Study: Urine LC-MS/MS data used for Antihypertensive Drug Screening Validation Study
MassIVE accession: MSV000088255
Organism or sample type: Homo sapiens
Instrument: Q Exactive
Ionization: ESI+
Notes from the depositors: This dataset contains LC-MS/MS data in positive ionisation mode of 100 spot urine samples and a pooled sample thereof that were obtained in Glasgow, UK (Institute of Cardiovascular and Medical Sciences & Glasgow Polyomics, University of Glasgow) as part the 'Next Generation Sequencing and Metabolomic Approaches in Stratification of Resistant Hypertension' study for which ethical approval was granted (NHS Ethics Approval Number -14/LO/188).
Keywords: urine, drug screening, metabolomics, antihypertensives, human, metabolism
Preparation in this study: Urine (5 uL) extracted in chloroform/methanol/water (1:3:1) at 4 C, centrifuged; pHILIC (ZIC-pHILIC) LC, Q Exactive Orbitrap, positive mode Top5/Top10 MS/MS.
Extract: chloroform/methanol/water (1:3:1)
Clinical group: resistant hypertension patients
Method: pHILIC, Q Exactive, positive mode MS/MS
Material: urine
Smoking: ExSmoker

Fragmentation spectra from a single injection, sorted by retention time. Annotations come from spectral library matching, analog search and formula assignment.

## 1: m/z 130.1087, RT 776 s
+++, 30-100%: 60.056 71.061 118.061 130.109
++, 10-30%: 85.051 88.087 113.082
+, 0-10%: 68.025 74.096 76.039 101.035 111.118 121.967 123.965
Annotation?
Formula only (level 4): C4H11N5, [M+H]+.
Annotated peaks: m/z 71.061 C3H7N2+ (loss of CH5N3) | m/z 88.087 C3H10N3+ (loss of CH2N2) | m/z 113.082 C4H9N4+ (loss of NH3) | m/z 130.109 C4H12N5+ (precursor)

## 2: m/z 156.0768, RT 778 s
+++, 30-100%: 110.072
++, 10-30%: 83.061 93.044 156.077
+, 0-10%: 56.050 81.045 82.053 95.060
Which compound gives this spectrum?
[M+H]+ of histidine (C6H9N3O2); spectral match. NC(Cc1c[nH]cn1)C(=O)O. (Carboxylic acids and derivatives).
Annotated peaks: m/z 56.050 C3H6N+ | m/z 81.045 C4H5N2+ (loss of C2H5NO2) | m/z 83.061 C4H7N2+ (loss of C2H3NO2) | m/z 93.044 C5H5N2+ (loss of CH5NO2) | m/z 95.060 C5H7N2+ (loss of CH3NO2) | m/z 110.072 C5H8N3+ histidine immonium | m/z 156.077 C6H10N3O2+ (precursor)

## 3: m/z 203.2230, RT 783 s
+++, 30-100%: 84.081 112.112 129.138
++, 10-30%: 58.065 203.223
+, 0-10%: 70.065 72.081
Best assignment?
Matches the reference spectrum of Spermine. Formula C10H26N4, ion [M+H]+, structure NCCCNCCCCNCCCN. Compound class: Organic nitrogen compounds > Organonitrogen compounds.
Annotated peaks: m/z 58.065 C3H8N+ | m/z 70.065 C4H8N+ | m/z 72.081 C4H10N+ | m/z 84.081 C5H10N+ | m/z 129.138 C7H17N2+ (loss of C3H10N2) | m/z 203.223 C10H27N4+ (precursor)

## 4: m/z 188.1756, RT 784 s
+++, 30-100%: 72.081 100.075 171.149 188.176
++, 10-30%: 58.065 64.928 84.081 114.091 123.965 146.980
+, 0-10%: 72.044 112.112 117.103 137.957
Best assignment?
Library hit: N1-Acetylspermidine; C9H21N3O; [M+H]+; CC(=O)NCCCNCCCCN.
Annotated peaks: m/z 58.065 C3H8N+ | m/z 72.044 C3H6NO+ | m/z 72.081 C4H10N+ | m/z 84.081 C5H10N+ | m/z 100.075 C5H10NO+ (loss of C4H12N2) | m/z 112.112 C7H14N+ (loss of C2H8N2O) | m/z 114.091 C6H12NO+ (loss of C3H10N2) | m/z 117.103 C5H13N2O+ (loss of C4H9N) | m/z 171.149 C9H19N2O+ (loss of NH3) | m/z 188.176 C9H22N3O+ (precursor)

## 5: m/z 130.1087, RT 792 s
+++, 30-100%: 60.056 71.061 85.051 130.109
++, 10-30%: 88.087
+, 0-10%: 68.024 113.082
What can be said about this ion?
Formula only (level 4): C4H11N5, [M+H]+.
Annotated peaks: m/z 71.061 C3H7N2+ (loss of CH5N3) | m/z 88.087 C3H10N3+ (loss of CH2N2) | m/z 113.082 C4H9N4+ (loss of NH3) | m/z 130.109 C4H12N5+ (precursor)
